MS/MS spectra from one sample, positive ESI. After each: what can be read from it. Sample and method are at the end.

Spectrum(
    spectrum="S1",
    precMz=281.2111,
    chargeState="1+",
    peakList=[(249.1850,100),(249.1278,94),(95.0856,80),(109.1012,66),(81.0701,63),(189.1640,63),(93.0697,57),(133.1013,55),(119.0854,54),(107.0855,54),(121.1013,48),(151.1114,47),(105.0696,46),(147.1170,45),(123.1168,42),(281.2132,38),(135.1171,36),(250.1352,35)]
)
The ion is C17H29O3+. (p = 0.99). Retention 10.8 min.
Annotated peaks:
  281.2132 precursor
  249.1850 C16H25O2+ loss of CH4O
  189.1640 C14H21+ loss of C3H8O3
  151.1114 C10H15O+
  147.1170 C11H15+
  135.1171 C10H15+
  133.1013 C10H13+
  123.1168 C9H15+
  121.1013 C9H13+
  119.0854 C9H11+
  109.1012 C8H13+
  107.0855 C8H11+
  105.0696 C8H9+
  95.0856 C7H11+
  93.0697 C7H9+
  81.0701 C6H9+

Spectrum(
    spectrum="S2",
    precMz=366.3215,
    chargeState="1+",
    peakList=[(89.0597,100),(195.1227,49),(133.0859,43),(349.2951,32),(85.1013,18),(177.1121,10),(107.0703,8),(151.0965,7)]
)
Likely formula C19H40O5 ([M+NH4]+, ion C19H44NO5+). Class: Organooxygen compounds. (p = 0.99). Retention 10.9 min.
Chance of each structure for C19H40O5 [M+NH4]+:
  2-[2-[2-(2-undecoxyethoxy)ethoxy]ethoxy]ethanol, CCCCCCCCCCCOCCOCCOCCOCCO, p=0.49
  something else, p=0.51
Annotated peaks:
  349.2951 C19H41O5+ loss of NH3
  195.1227 C8H19O5+
  151.0965 C6H15O4+
  107.0703 C4H11O3+
  85.1013 C6H13+

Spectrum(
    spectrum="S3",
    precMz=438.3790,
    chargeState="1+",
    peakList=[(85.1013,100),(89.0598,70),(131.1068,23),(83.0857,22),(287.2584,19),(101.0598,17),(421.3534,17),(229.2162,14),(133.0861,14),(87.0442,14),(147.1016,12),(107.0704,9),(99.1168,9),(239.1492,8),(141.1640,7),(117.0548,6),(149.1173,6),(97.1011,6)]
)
Likely formula C23H48O6 ([M+NH4]+, ion C23H52NO6+). Class: Organooxygen compounds. (p = 0.96). Retention 10.9 min.
Annotated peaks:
  421.3534 C23H49O6+ loss of NH3
  239.1492 C10H23O6+
  229.2162 C14H29O2+
  149.1173 C7H17O3+
  147.1016 C7H15O3+
  141.1640 C10H21+
  131.1068 C7H15O2+
  117.0548 C5H9O3+
  107.0704 C4H11O3+
  101.0598 C5H9O2+
  99.1168 C7H15+
  97.1011 C7H13+
  87.0442 C4H7O2+
  85.1013 C6H13+
  83.0857 C6H11+

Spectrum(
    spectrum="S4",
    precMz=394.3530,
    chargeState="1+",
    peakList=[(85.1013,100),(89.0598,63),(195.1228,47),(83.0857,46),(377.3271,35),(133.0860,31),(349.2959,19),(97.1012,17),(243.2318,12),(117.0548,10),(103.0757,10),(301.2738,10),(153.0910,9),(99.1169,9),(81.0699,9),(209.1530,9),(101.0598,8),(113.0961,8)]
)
Likely formula C21H44O5 ([M+NH4]+, ion C21H48NO5+). Class: Organooxygen compounds. (p = 0.93). Retention 10.9 min.
Chance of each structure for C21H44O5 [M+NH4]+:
  2-[2-[2-(2-tridecoxyethoxy)ethoxy]ethoxy]ethanol, CCCCCCCCCCCCCOCCOCCOCCOCCO, p=0.27
  CCCCCCCCCCCCOCCCOCCOCCOCCO (in silico), p=0.04
  something else, p=0.69
Annotated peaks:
  377.3271 C21H45O5+ loss of NH3
  349.2959 C19H41O5+ loss of C2H7N
  301.2738 C18H37O3+ loss of C3H11NO2
  209.1530 C13H21O2+
  195.1228 C8H19O5+
  153.0910 C9H13O2+
  117.0548 C5H9O3+
  113.0961 C7H13O+
  103.0757 C5H11O2+
  101.0598 C5H9O2+
  99.1169 C7H15+
  97.1012 C7H13+
  85.1013 C6H13+
  83.0857 C6H11+
  81.0699 C6H9+

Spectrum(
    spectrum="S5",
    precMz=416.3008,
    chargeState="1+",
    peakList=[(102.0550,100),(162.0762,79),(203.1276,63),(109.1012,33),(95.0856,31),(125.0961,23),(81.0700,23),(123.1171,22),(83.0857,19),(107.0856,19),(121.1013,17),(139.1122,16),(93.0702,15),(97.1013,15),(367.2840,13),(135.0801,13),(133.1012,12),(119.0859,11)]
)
Unassigned. Retention 10.9 min.

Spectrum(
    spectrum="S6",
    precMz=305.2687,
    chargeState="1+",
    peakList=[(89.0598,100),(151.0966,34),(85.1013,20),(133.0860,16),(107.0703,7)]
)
The ion is C17H37O4+. Class: Organooxygen compounds. (p = 1.00). Retention 10.9 min.
Annotated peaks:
  151.0966 C6H15O4+
  107.0703 C4H11O3+
  85.1013 C6H13+

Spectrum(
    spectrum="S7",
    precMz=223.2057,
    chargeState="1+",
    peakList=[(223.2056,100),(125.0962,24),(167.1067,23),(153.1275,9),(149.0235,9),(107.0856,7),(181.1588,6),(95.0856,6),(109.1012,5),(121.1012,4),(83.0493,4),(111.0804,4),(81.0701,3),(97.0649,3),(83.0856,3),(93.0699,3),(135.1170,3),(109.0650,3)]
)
Likely formula C15H26O ([M+H]+, ion C15H27O+). (p = 0.94). Retention 10.9 min.
Annotated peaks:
  223.2056 precursor
  181.1588 C12H21O+ loss of C3H6
  153.1275 C10H17O+ loss of C5H10
  135.1170 C10H15+ loss of C5H12O
  125.0962 C8H13O+ loss of C7H14
  121.1012 C9H13+
  111.0804 C7H11O+
  109.1012 C8H13+
  109.0650 C7H9O+
  107.0856 C8H11+
  97.0649 C6H9O+
  95.0856 C7H11+
  93.0699 C7H9+
  83.0856 C6H11+
  83.0493 C5H7O+
  81.0701 C6H9+

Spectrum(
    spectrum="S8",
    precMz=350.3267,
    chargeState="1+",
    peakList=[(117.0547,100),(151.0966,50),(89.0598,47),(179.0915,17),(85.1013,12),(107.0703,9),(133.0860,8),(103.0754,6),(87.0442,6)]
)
Likely formula C19H40O4 ([M+NH4]+, ion C19H44NO4+). Class: Organooxygen compounds. (p = 0.99). Retention 11.1 min.
Chance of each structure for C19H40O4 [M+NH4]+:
  2-[2-(2-tridecoxyethoxy)ethoxy]ethanol, CCCCCCCCCCCCCOCCOCCOCCO, p=0.48
  something else, p=0.52
Annotated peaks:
  151.0966 C6H15O4+
  117.0547 C5H9O3+
  107.0703 C4H11O3+
  103.0754 C5H11O2+
  87.0442 C4H7O2+
  85.1013 C6H13+

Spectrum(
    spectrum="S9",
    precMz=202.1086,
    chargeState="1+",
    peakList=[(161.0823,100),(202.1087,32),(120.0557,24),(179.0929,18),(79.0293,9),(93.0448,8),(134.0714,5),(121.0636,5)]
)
The ion is C10H12N5+. (p = 0.99). Retention 11.3 min.
Annotated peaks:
  202.1087 precursor
  161.0823 C8H9N4+ loss of C2H3N
  134.0714 C7H8N3+ loss of C3H4N2
  120.0557 C6H6N3+ loss of C4H6N2
  93.0448 C5H5N2+
  79.0293 C4H3N2+

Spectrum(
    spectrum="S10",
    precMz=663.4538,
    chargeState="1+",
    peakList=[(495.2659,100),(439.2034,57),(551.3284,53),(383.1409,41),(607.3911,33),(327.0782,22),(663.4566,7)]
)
Level 2: Tris(2,4-di-tert-butylphenyl)phosphate | C42H63O4P | [M+H]+ | CC(C)(C)c1ccc(OP(=O)(Oc2ccc(C(C)(C)C)cc2C(C)(C)C)Oc2ccc(C(C)(C)C)cc2C(C)(C)C)c(C(C)(C)C)c1. Compound class: Organic acids and derivatives / Organic phosphoric acids and derivatives. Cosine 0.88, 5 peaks. Retention 11.3 min.
Annotated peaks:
  663.4566 precursor
  607.3911 C38H56O4P+ loss of C4H8
  551.3284 C34H48O4P+
  495.2659 C30H40O4P+
  439.2034 C26H32O4P+
  383.1409 C22H24O4P+

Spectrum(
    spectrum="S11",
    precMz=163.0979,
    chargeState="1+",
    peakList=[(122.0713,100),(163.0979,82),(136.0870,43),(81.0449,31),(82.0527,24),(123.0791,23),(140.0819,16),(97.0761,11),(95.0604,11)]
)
The ion is C8H11N4+. (p = 1.00). Retention 11.4 min.
Annotated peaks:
  163.0979 precursor
  136.0870 C7H10N3+ loss of HCN
  123.0791 C6H9N3+•
  122.0713 C6H8N3+ loss of C2H3N
  97.0761 C5H9N2+ loss of C3H2N2
  95.0604 C5H7N2+ loss of C3H4N2
  81.0449 C4H5N2+ loss of C4H6N2

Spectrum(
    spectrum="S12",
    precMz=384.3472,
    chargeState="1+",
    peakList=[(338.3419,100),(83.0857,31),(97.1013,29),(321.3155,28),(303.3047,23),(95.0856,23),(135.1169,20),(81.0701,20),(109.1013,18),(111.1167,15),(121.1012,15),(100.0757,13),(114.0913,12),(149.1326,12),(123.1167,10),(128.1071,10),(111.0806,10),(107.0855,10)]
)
Likely formula C23H45NO3 ([M+H]+, ion C23H46NO3+). (p = 0.98). Retention 11.5 min.
Chance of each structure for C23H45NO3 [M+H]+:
  23-amino-23-oxotricosanoic acid, NC(=O)CCCCCCCCCCCCCCCCCCCCCC(=O)O, p=0.14
  something else, p=0.86
Annotated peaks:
  338.3419 C22H44NO+ loss of CH2O2
  321.3155 C22H41O+ loss of CH5NO2
  303.3047 C22H39+ loss of CH7NO3
  149.1326 C11H17+
  135.1169 C10H15+
  128.1071 C7H14NO+
  123.1167 C9H15+
  121.1012 C9H13+
  114.0913 C6H12NO+
  111.1167 C8H15+
  111.0806 C7H11O+
  109.1013 C8H13+
  107.0855 C8H11+
  100.0757 C5H10NO+
  97.1013 C7H13+
  95.0856 C7H11+
  83.0857 C6H11+
  81.0701 C6H9+

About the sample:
Source given for the study: environmental samples
MS platform: Q Exactive
Method: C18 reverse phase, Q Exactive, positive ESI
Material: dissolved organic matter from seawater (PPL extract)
Extract: solid phase extraction (PPL), methanol
Study: Lab ETNP 2017 and 2018
Tags: DOM, marine metabolomes
